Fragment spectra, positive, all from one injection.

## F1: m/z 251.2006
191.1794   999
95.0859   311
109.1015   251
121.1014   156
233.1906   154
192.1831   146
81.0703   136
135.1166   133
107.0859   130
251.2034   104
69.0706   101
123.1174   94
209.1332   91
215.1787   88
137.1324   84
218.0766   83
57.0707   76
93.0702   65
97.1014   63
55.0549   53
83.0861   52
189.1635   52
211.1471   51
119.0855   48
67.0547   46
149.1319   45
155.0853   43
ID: C16H27O2+; most likely C16H26O2 as [M+H]+. No structure assigned. RT 9.3 min.
Chance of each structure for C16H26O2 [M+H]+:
- Sclareolide, CC1(C)CCCC2(C)C1CCC1(C)OC(=O)CC12 0.38
- CC1CCC2C(C)(C)CCCC23CC(=O)OC13C 0.04
- CC1CC2C(C)(C)CCCC2(C)C2CC(=O)OC12 0.04
- CC1CCCC2(C)C1CCC(C)C21CCC(=O)O1 0.03
- other 0.51
Annotated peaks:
- 55.0549 C4H7+
- 57.0707 C4H9+
- 67.0547 C5H7+
- 69.0706 C5H9+
- 81.0703 C6H9+
- 83.0861 C6H11+
- 93.0702 C7H9+
- 95.0859 C7H11+
- 97.1014 C7H13+
- 107.0859 C8H11+
- 109.1015 C8H13+
- 119.0855 C9H11+
- 121.1014 C9H13+
- 123.1174 C9H15+
- 135.1166 C10H15+
- 137.1324 C10H17+
- 149.1319 C11H17+
- 189.1635 C14H21+
- 191.1794 C14H23+
- 233.1906 C16H25O+
- 251.2034 C16H27O2+ precursor

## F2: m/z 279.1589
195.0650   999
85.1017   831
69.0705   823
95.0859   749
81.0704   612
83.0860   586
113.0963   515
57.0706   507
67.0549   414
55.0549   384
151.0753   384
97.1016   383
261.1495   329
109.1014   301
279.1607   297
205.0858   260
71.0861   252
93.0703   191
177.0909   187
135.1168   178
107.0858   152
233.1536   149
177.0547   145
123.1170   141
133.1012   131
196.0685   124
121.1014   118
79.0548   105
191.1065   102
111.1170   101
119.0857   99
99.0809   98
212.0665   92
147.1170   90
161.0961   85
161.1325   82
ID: The ion is C16H23O4+. RT 9.7 min.
Annotated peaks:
- 55.0549 C4H7+
- 57.0706 C4H9+
- 67.0549 C5H7+
- 69.0705 C5H9+
- 71.0861 C5H11+
- 79.0548 C6H7+
- 81.0704 C6H9+
- 83.0860 C6H11+
- 85.1017 C6H13+
- 93.0703 C7H9+
- 95.0859 C7H11+
- 97.1016 C7H13+
- 99.0809 C6H11O+
- 107.0858 C8H11+
- 109.1014 C8H13+
- 111.1170 C8H15+
- 113.0963 C7H13O+
- 119.0857 C9H11+
- 121.1014 C9H13+
- 123.1170 C9H15+
- 133.1012 C10H13+
- 135.1168 C10H15+
- 147.1170 C11H15+
- 151.0753 C9H11O2+
- 161.0961 C11H13O+
- 161.1325 C12H17+
- 177.0547 C10H9O3+
- 177.0909 C11H13O2+
- 191.1065 C12H15O2+
- 195.0650 C10H11O4+
- 205.0858 C12H13O3+
- 233.1536 C15H21O2+
- 261.1495 C16H21O3+
- 279.1607 C16H23O4+ precursor

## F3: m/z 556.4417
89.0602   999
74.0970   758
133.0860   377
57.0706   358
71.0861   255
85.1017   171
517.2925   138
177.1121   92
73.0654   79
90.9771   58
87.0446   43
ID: The ion is C28H62NO9+. Likely class: Organooxygen compounds. RT 9.6 min.
Annotated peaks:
- 57.0706 C4H9+
- 71.0861 C5H11+
- 73.0654 C4H9O+
- 85.1017 C6H13+
- 87.0446 C4H7O2+
- 89.0602 C4H9O2+
- 133.0860 C6H13O3+
- 177.1121 C8H17O4+

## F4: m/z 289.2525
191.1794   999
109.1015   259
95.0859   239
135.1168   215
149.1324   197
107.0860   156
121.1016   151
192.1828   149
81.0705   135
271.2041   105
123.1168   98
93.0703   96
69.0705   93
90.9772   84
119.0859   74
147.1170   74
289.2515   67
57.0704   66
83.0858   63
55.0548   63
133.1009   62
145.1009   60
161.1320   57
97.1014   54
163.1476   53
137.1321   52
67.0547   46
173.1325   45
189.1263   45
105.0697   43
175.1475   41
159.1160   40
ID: The ion is C20H33O+. RT 9.5 min.
Annotated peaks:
- 55.0548 C4H7+
- 57.0704 C4H9+
- 67.0547 C5H7+
- 69.0705 C5H9+
- 81.0705 C6H9+
- 83.0858 C6H11+
- 93.0703 C7H9+
- 95.0859 C7H11+
- 97.1014 C7H13+
- 105.0697 C8H9+
- 107.0860 C8H11+
- 109.1015 C8H13+
- 119.0859 C9H11+
- 121.1016 C9H13+
- 123.1168 C9H15+
- 133.1009 C10H13+
- 135.1168 C10H15+
- 137.1321 C10H17+
- 145.1009 C11H13+
- 147.1170 C11H15+
- 149.1324 C11H17+
- 161.1320 C12H17+
- 163.1476 C12H19+
- 173.1325 C13H17+
- 191.1794 C14H23+
- 289.2515 C20H33O+ precursor

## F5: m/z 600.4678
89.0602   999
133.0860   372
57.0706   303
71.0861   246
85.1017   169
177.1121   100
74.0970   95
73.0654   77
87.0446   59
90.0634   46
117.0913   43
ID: The ion is C30H66NO10+. Likely class: Organooxygen compounds. RT 9.6 min.
Annotated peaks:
- 57.0706 C4H9+
- 71.0861 C5H11+
- 73.0654 C4H9O+
- 85.1017 C6H13+
- 87.0446 C4H7O2+
- 89.0602 C4H9O2+
- 117.0913 C6H13O2+
- 133.0860 C6H13O3+
- 177.1121 C8H17O4+

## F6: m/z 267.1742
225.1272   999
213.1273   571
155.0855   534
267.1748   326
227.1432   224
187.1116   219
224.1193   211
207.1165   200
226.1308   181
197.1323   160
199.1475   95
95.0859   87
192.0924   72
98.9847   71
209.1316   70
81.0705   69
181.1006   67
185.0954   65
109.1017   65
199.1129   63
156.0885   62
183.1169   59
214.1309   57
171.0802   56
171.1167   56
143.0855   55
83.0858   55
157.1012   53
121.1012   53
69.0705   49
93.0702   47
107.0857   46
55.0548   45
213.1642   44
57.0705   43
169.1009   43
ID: The ion is C19H23O+. RT 9.5 min.
Annotated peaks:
- 55.0548 C4H7+
- 57.0705 C4H9+
- 69.0705 C5H9+
- 81.0705 C6H9+
- 83.0858 C6H11+
- 93.0702 C7H9+
- 95.0859 C7H11+
- 107.0857 C8H11+
- 109.1017 C8H13+
- 121.1012 C9H13+
- 143.0855 C11H11+
- 155.0855 C12H11+
- 157.1012 C12H13+
- 169.1009 C13H13+
- 171.0802 C12H11O+
- 171.1167 C13H15+
- 181.1006 C14H13+
- 183.1169 C14H15+
- 187.1116 C13H15O+
- 197.1323 C15H17+
- 199.1129 C14H15O+
- 207.1165 C16H15+
- 213.1273 C15H17O+
- 213.1642 C16H21+
- 224.1193 C16H16O+•
- 225.1272 C16H17O+
- 227.1432 C16H19O+
- 267.1748 C19H23O+ precursor

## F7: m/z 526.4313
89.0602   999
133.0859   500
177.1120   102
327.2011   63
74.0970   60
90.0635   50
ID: C27H60NO8+; most likely C27H56O8 as [M+NH4]+. No structure assigned. Likely class: Organooxygen compounds. RT 9.8 min.
Chance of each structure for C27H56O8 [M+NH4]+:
- CCCCCCCCCCCCCOCCOCCOCCOCCOCCOCCOCCO 0.19
- CCCCCCCCCCCC(C)OCCOCCOCCOCCOCCOCCOCCO (in silico) 0.10
- other 0.71
Annotated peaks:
- 327.2011 C14H31O8+

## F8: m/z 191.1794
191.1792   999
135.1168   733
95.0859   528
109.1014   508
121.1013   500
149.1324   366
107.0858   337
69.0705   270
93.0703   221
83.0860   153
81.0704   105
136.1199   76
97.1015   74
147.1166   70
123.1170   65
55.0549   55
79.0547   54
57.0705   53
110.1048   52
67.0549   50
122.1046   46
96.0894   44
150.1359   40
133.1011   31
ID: The ion is C14H23+. RT 9.5 min.
Annotated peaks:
- 55.0549 C4H7+
- 57.0705 C4H9+
- 67.0549 C5H7+
- 69.0705 C5H9+
- 79.0547 C6H7+
- 81.0704 C6H9+
- 83.0860 C6H11+
- 93.0703 C7H9+
- 95.0859 C7H11+
- 97.1015 C7H13+
- 107.0858 C8H11+
- 109.1014 C8H13+
- 121.1013 C9H13+
- 123.1170 C9H15+
- 133.1011 C10H13+
- 135.1168 C10H15+
- 147.1166 C11H15+
- 149.1324 C11H17+
- 191.1792 C14H23+ precursor

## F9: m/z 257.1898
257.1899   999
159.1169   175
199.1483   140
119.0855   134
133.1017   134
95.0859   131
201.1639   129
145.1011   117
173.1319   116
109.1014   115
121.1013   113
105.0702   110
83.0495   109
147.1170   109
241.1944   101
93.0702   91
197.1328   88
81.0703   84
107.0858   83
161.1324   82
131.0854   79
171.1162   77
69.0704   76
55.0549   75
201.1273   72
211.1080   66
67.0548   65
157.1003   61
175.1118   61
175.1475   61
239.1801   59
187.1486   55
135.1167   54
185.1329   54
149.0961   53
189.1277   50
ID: The ion is C18H25O+. RT 9.5 min.
Annotated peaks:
- 55.0549 C4H7+
- 67.0548 C5H7+
- 69.0704 C5H9+
- 81.0703 C6H9+
- 83.0495 C5H7O+
- 93.0702 C7H9+
- 95.0859 C7H11+
- 105.0702 C8H9+
- 107.0858 C8H11+
- 109.1014 C8H13+
- 119.0855 C9H11+
- 121.1013 C9H13+
- 131.0854 C10H11+
- 133.1017 C10H13+
- 135.1167 C10H15+
- 145.1011 C11H13+
- 147.1170 C11H15+
- 149.0961 C10H13O+
- 159.1169 C12H15+
- 161.1324 C12H17+
- 171.1162 C13H15+
- 173.1319 C13H17+
- 175.1118 C12H15O+
- 185.1329 C14H17+
- 187.1486 C14H19+
- 189.1277 C13H17O+
- 197.1328 C15H17+
- 199.1483 C15H19+
- 201.1273 C14H17O+
- 201.1639 C15H21+
- 239.1801 C18H23+
- 257.1899 C18H25O+ precursor

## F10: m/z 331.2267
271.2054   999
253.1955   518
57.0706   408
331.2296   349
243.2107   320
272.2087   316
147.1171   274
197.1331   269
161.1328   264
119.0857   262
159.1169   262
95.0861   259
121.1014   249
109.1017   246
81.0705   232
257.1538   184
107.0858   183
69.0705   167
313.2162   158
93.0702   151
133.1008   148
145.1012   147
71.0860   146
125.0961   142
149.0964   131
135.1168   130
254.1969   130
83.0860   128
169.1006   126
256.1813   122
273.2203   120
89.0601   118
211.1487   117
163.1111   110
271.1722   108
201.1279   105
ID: The ion is C21H31O3+. RT 9.5 min.
Annotated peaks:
- 57.0706 C4H9+
- 69.0705 C5H9+
- 71.0860 C5H11+
- 81.0705 C6H9+
- 83.0860 C6H11+
- 93.0702 C7H9+
- 95.0861 C7H11+
- 107.0858 C8H11+
- 109.1017 C8H13+
- 119.0857 C9H11+
- 121.1014 C9H13+
- 125.0961 C8H13O+
- 133.1008 C10H13+
- 135.1168 C10H15+
- 145.1012 C11H13+
- 147.1171 C11H15+
- 149.0964 C10H13O+
- 159.1169 C12H15+
- 161.1328 C12H17+
- 169.1006 C13H13+
- 197.1331 C15H17+
- 201.1279 C14H17O+
- 211.1487 C16H19+
- 243.2107 C18H27+
- 253.1955 C19H25+
- 257.1538 C17H21O2+
- 271.2054 C19H27O+
- 313.2162 C21H29O2+
- 331.2296 C21H31O3+ precursor

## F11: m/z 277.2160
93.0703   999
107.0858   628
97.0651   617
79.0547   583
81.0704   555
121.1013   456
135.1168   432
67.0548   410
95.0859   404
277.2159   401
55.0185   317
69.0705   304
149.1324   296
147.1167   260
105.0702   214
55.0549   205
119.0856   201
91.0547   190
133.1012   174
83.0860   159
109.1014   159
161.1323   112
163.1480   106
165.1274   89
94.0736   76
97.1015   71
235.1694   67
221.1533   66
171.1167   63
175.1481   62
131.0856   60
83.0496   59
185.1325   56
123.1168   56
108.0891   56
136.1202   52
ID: The ion is C18H29O2+. RT 9.7 min.
Annotated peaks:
- 55.0185 C3H3O+
- 55.0549 C4H7+
- 67.0548 C5H7+
- 69.0705 C5H9+
- 79.0547 C6H7+
- 81.0704 C6H9+
- 83.0496 C5H7O+
- 83.0860 C6H11+
- 91.0547 C7H7+
- 93.0703 C7H9+
- 95.0859 C7H11+
- 97.0651 C6H9O+
- 97.1015 C7H13+
- 105.0702 C8H9+
- 107.0858 C8H11+
- 109.1014 C8H13+
- 119.0856 C9H11+
- 121.1013 C9H13+
- 123.1168 C9H15+
- 131.0856 C10H11+
- 133.1012 C10H13+
- 135.1168 C10H15+
- 147.1167 C11H15+
- 149.1324 C11H17+
- 161.1323 C12H17+
- 163.1480 C12H19+
- 165.1274 C11H17O+
- 175.1481 C13H19+
- 221.1533 C14H21O2+
- 235.1694 C15H23O2+
- 277.2159 C18H29O2+ precursor

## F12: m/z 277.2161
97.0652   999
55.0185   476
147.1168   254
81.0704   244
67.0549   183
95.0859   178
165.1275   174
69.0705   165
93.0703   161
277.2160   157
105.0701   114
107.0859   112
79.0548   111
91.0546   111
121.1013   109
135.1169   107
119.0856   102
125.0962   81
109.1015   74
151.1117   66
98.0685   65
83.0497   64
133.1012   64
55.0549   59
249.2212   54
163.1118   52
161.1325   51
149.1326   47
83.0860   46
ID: The ion is C18H29O2+. RT 9.2 min.
Annotated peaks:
- 55.0185 C3H3O+
- 55.0549 C4H7+
- 67.0549 C5H7+
- 69.0705 C5H9+
- 79.0548 C6H7+
- 81.0704 C6H9+
- 83.0497 C5H7O+
- 83.0860 C6H11+
- 91.0546 C7H7+
- 93.0703 C7H9+
- 95.0859 C7H11+
- 97.0652 C6H9O+
- 105.0701 C8H9+
- 107.0859 C8H11+
- 109.1015 C8H13+
- 119.0856 C9H11+
- 121.1013 C9H13+
- 125.0962 C8H13O+
- 133.1012 C10H13+
- 135.1169 C10H15+
- 147.1168 C11H15+
- 149.1326 C11H17+
- 151.1117 C10H15O+
- 161.1325 C12H17+
- 163.1118 C11H15O+
- 165.1275 C11H17O+
- 249.2212 C17H29O+
- 277.2160 C18H29O2+ precursor

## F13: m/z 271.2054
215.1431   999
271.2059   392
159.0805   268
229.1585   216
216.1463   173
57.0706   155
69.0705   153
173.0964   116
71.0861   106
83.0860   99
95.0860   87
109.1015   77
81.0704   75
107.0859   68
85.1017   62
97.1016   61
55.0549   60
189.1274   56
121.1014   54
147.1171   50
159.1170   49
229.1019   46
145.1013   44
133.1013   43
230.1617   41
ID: The ion is C19H27O+. RT 9.5 min.
Annotated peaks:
- 55.0549 C4H7+
- 57.0706 C4H9+
- 69.0705 C5H9+
- 71.0861 C5H11+
- 81.0704 C6H9+
- 83.0860 C6H11+
- 85.1017 C6H13+
- 95.0860 C7H11+
- 97.1016 C7H13+
- 107.0859 C8H11+
- 109.1015 C8H13+
- 121.1014 C9H13+
- 133.1013 C10H13+
- 145.1013 C11H13+
- 147.1171 C11H15+
- 159.0805 C11H11O+
- 159.1170 C12H15+
- 173.0964 C12H13O+
- 189.1274 C13H17O+
- 215.1431 C15H19O+
- 229.1585 C16H21O+
- 271.2059 C19H27O+ precursor

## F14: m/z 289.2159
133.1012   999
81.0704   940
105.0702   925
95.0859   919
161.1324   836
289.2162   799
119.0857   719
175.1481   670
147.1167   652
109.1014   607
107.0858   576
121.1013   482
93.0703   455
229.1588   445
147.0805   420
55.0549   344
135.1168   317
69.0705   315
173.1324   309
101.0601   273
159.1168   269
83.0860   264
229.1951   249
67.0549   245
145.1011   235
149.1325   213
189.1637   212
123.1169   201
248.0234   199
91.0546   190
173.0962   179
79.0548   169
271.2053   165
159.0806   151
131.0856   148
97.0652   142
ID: The ion is C19H29O2+. RT 9.6 min.
Annotated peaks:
- 55.0549 C4H7+
- 67.0549 C5H7+
- 69.0705 C5H9+
- 79.0548 C6H7+
- 81.0704 C6H9+
- 83.0860 C6H11+
- 91.0546 C7H7+
- 93.0703 C7H9+
- 95.0859 C7H11+
- 97.0652 C6H9O+
- 101.0601 C5H9O2+
- 105.0702 C8H9+
- 107.0858 C8H11+
- 109.1014 C8H13+
- 119.0857 C9H11+
- 121.1013 C9H13+
- 123.1169 C9H15+
- 131.0856 C10H11+
- 133.1012 C10H13+
- 135.1168 C10H15+
- 145.1011 C11H13+
- 147.0805 C10H11O+
- 147.1167 C11H15+
- 149.1325 C11H17+
- 159.0806 C11H11O+
- 159.1168 C12H15+
- 161.1324 C12H17+
- 173.0962 C12H13O+
- 173.1324 C13H17+
- 175.1481 C13H19+
- 189.1637 C14H21+
- 229.1588 C16H21O+
- 229.1951 C17H25+
- 271.2053 C19H27O+
- 289.2162 C19H29O2+ precursor

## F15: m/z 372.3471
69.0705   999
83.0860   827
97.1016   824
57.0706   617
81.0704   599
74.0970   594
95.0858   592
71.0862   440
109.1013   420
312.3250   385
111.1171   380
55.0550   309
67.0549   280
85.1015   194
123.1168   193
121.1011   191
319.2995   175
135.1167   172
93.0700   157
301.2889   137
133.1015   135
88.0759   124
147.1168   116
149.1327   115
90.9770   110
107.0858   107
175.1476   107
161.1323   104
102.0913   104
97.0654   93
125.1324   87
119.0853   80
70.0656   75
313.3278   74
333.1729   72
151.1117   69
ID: The ion is C22H46NO3+. RT 9.2 min.
Annotated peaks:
- 55.0550 C4H7+
- 57.0706 C4H9+
- 67.0549 C5H7+
- 69.0705 C5H9+
- 71.0862 C5H11+
- 81.0704 C6H9+
- 83.0860 C6H11+
- 85.1015 C6H13+
- 93.0700 C7H9+
- 95.0858 C7H11+
- 97.0654 C6H9O+
- 97.1016 C7H13+
- 107.0858 C8H11+
- 109.1013 C8H13+
- 111.1171 C8H15+
- 119.0853 C9H11+
- 121.1011 C9H13+
- 123.1168 C9H15+
- 125.1324 C9H17+
- 133.1015 C10H13+
- 135.1167 C10H15+
- 147.1168 C11H15+
- 149.1327 C11H17+
- 151.1117 C10H15O+
- 161.1323 C12H17+
- 175.1476 C13H19+
- 301.2889 C22H37+
- 319.2995 C22H39O+

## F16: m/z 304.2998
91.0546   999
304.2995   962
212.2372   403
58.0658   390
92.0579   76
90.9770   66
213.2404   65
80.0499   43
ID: Benzododecinium, CCCCCCCCCCCC[N+](C)(C)Cc1ccccc1 or a close isomer (C21H38N, [M]+). Likely class: Benzene and substituted derivatives. RT 9.1 min.
Chance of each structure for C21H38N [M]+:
- Benzododecinium, CCCCCCCCCCCC[N+](C)(C)Cc1ccccc1 0.95
- other 0.05
Annotated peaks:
- 58.0658 C3H8N+
- 80.0499 C5H6N+
- 91.0546 C7H7+
- 212.2372 C14H30N+
- 304.2995 C21H38N+ precursor

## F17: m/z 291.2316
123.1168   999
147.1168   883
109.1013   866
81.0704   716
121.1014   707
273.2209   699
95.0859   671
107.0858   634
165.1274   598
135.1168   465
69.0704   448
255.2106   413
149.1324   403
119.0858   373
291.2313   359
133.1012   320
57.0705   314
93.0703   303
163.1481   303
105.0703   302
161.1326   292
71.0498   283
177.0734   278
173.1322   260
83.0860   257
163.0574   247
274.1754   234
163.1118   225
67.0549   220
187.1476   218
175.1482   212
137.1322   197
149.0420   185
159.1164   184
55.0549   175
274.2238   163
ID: Tentative composition C19H31O2+. RT 9.6 min.
Annotated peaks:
- 55.0549 C4H7+
- 57.0705 C4H9+
- 67.0549 C5H7+
- 69.0704 C5H9+
- 71.0498 C4H7O+
- 81.0704 C6H9+
- 83.0860 C6H11+
- 93.0703 C7H9+
- 95.0859 C7H11+
- 105.0703 C8H9+
- 107.0858 C8H11+
- 109.1013 C8H13+
- 119.0858 C9H11+
- 121.1014 C9H13+
- 123.1168 C9H15+
- 133.1012 C10H13+
- 135.1168 C10H15+
- 137.1322 C10H17+
- 147.1168 C11H15+
- 149.1324 C11H17+
- 159.1164 C12H15+
- 161.1326 C12H17+
- 163.1118 C11H15O+
- 163.1481 C12H19+
- 165.1274 C11H17O+
- 173.1322 C13H17+
- 175.1482 C13H19+
- 187.1476 C14H19+
- 255.2106 C19H27+
- 291.2313 C19H31O2+ precursor

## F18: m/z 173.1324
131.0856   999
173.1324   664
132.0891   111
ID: Tentative composition C13H17+. RT 9.6 min.
Annotated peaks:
- 131.0856 C10H11+
- 173.1324 C13H17+ precursor

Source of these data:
Source given for the study: environmental samples
Mass spectrometer: Q Exactive HF
Preparation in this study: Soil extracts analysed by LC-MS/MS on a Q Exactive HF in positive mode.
Material: forest soil
Setting: forest
Method: positive mode LC-MS/MS, Q Exactive HF
Data set: Tuebingen Forest Soil Meta-Metabolome
